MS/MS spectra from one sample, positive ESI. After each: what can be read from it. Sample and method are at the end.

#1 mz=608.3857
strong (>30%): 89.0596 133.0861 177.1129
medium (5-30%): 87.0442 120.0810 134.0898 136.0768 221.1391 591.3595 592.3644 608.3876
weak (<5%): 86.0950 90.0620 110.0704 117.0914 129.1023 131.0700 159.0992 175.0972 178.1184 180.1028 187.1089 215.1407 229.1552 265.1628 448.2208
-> Tentative: HO-PEG13-OH (C26H54O14, [M+NH4]+), OCCOCCOCCOCCOCCOCCOCCOCCOCCOCCOCCOCCOCCO, or a close isomer. Observed at 207 s.
Peaks: 608.3876 C26H58NO14+ (precursor); 221.1391 C10H21O5+; 177.1129 C8H17O4+; 133.0861 C6H13O3+; 117.0914 C6H13O2+; 89.0596 C4H9O2+; 87.0442 C4H7O2+

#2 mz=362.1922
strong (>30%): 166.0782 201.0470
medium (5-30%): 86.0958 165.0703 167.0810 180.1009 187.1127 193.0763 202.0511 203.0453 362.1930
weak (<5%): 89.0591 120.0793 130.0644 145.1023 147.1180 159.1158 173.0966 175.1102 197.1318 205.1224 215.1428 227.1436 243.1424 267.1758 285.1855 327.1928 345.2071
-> No confident match or formula. Observed at 216 s.

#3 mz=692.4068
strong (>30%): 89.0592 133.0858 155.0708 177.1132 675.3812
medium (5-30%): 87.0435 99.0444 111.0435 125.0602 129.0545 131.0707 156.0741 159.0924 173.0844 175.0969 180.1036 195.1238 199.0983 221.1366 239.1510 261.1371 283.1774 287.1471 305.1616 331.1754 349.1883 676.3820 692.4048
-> Likely formula C30H58O16 ([M+NH4]+, ion C30H62NO16+). Estimated probability 0.90. Observed at 210 s.
Ranked candidates for C30H58O16 [M+NH4]+: 8% OCCOCCOCCOCCOCCOCCOC1COC2C(OCCOCCOCCOCCOCCOCCO)COC12 (in silico); 4% O=C(O)CCCCC(=O)OCCOCCOCCOCCOCCOCCOCCOCCOCCOCCOCCOCCO; 3% O=C(CCCCC(=O)OCCOCCOCCOCCOCCOCCO)OCCOCCOCCOCCOCCOCCO (in silico); 85% not listed
Peaks: 692.4048 C30H62NO16+ (precursor); 675.3812 C30H59O16+ (NH3 lost); 349.1883 C19H27NO5+•; 331.1754 C16H27O7+; 261.1371 C15H19NO3+•; 239.1510 C13H21NO3+•; 195.1238 C8H19O5+; 177.1132 C8H17O4+; 175.0969 C8H15O4+; 155.0708 C8H11O3+; 133.0858 C6H13O3+; 131.0707 C6H11O3+; 129.0545 C6H9O3+; 125.0602 C7H9O2+; 111.0435 C6H7O2+; 99.0444 C5H7O2+; 89.0592 C4H9O2+; 87.0435 C4H7O2+

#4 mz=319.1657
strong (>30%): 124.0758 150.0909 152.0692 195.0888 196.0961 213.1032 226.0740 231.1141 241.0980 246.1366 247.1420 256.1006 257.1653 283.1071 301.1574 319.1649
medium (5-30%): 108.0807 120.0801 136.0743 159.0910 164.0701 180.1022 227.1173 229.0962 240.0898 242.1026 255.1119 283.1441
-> Tentative composition C17H23N2O4+. Estimated probability 0.54. Observed at 209 s.
Peaks: 319.1649 C17H23N2O4+ (precursor); 283.1441 C17H19N2O2+ (2 H2O lost); 257.1653 C16H21N2O+ (CH2O3 lost); 255.1119 C15H15N2O2+ (C2H8O2 lost); 246.1366 C14H18N2O2+•; 241.0980 C14H13N2O2+ (C3H10O2 lost); 240.0898 C14H12N2O2+•; 227.1173 C14H15N2O+ (C3H8O3 lost); 213.1032 C13H13N2O+; 196.0961 C10H14NO3+; 195.0888 C10H13NO3+•; 180.1022 C10H14NO2+; 164.0701 C9H10NO2+; 159.0910 C10H11N2+; 150.0909 C9H12NO+; 124.0758 C7H10NO+; 120.0801 C8H10N+; 108.0807 C7H10N+

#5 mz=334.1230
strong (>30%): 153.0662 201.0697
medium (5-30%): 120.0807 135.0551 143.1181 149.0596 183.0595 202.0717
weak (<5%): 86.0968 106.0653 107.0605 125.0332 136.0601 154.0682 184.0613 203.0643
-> Likely formula C16H19N3O3S ([M+H]+, ion C16H20N3O3S+). Likely class: Carboxylic acids and derivatives. Estimated probability 0.90. Observed at 204 s.
Ranked candidates for C16H19N3O3S [M+H]+: 15% CSCCCc1ncc(C(=O)NC(C(=O)O)c2ccccc2)[nH]1 (in silico); 85% not listed
Peaks: 203.0643 C11H11N2S+; 201.0697 C8H13N2O2S+; 183.0595 C8H11N2OS+; 153.0662 C7H9N2O2+; 149.0596 C9H9O2+; 143.1181 C7H15N2O+; 135.0551 C7H7N2O+; 120.0807 C8H10N+; 106.0653 C7H8N+; 86.0968 C5H12N+

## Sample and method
Source: Homo sapiens
Acquired on: maXis
Preparation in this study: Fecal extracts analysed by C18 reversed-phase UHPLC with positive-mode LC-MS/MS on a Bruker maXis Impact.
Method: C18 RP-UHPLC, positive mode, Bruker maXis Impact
Material: feces
Time: post supplementation
Treatment: ketone supplementation with ketogenic diet
Dataset: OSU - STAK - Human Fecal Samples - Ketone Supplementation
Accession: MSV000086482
